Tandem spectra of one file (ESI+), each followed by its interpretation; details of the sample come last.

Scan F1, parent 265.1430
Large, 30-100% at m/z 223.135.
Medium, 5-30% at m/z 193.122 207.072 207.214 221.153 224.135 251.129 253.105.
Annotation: Fragment formulas: 251.129 C14H19O4+, 223.135 C13H19O3+, 221.153 C14H21O2+. Ion formula C15H21O4+; adduct and structure open. Elutes at 4.3 min.

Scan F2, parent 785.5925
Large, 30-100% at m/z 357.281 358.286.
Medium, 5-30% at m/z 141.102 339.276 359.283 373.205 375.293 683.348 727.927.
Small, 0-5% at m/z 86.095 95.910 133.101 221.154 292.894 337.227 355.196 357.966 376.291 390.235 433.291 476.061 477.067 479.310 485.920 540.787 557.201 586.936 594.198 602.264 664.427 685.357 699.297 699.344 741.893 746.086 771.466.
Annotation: Main product ions: 375.293 C24H39O3+, 373.205 C22H29O5+, 357.281 C24H37O2+. Ion formula C48H81O8+; adduct and structure open. Elutes at 4.1 min.

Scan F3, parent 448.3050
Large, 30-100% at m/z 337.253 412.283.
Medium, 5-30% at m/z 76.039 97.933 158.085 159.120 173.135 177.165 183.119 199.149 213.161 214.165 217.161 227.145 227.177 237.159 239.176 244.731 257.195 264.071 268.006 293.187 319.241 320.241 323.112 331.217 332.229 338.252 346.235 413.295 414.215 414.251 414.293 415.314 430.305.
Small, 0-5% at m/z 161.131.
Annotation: Fragment formulas: 412.283 C26H38NO3+, 337.253 C24H33O+, 319.241 C24H31+. Ion formula C26H42NO5+; adduct and structure open. Likely class: Steroids and steroid derivatives. Elutes at 3.4 min.

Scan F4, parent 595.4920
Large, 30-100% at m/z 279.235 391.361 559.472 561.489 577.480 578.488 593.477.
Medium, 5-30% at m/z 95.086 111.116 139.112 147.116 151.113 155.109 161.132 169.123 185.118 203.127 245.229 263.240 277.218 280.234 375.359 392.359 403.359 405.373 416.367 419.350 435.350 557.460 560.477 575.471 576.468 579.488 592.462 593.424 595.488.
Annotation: Main product ions: 577.480 C36H65O5+, 559.472 C36H63O4+, 405.373 C27H49O2+, 391.361 C26H47O2+, 279.235 C18H31O2+, 203.127 C10H19O4+. Tentative composition C36H67O6+. Elutes at 5.7 min.

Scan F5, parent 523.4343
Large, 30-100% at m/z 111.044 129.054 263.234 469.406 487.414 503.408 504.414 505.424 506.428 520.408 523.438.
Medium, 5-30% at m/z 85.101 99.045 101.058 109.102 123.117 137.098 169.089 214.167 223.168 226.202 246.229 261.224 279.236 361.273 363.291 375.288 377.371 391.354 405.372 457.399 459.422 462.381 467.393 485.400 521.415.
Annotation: Assigned ions: 505.424 C32H57O4+, 487.414 C32H55O3+, 469.406 C32H53O2+, 263.234 C18H31O+, 129.054 C6H9O3+, 111.044 C6H7O2+. Formula only (level 4): ion C32H59O5+; adduct uncertain. Elutes at 5.6 min.

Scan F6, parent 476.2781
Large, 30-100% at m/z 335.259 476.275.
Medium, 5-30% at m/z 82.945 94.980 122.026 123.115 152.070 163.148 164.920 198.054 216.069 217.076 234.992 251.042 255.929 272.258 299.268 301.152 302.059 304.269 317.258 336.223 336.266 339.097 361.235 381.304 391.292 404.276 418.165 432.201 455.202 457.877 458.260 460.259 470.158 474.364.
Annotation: Assigned ions: 336.266 C17H39NO3P+, 335.259 C21H35O3+, 272.258 C16H34NO2+. LPE 18:3, C23H42NO7P, [M+H]+; lysophosphatidylethanolamine by its class-specific fragments. Elutes at 4.1 min.

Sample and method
Organism: Homo sapiens
MS platform: maXis
Preparation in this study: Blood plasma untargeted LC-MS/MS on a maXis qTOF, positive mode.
Sample: treatment: probe drugs (omeprazole, dextromethorphan, caffeine, midazolam); clinical group: before antibiotics; material: blood plasma; time: 480 min after dosing; method: LC-MS/MS positive mode maXis
Project: INN - Drug Metabolism Blood
Tags: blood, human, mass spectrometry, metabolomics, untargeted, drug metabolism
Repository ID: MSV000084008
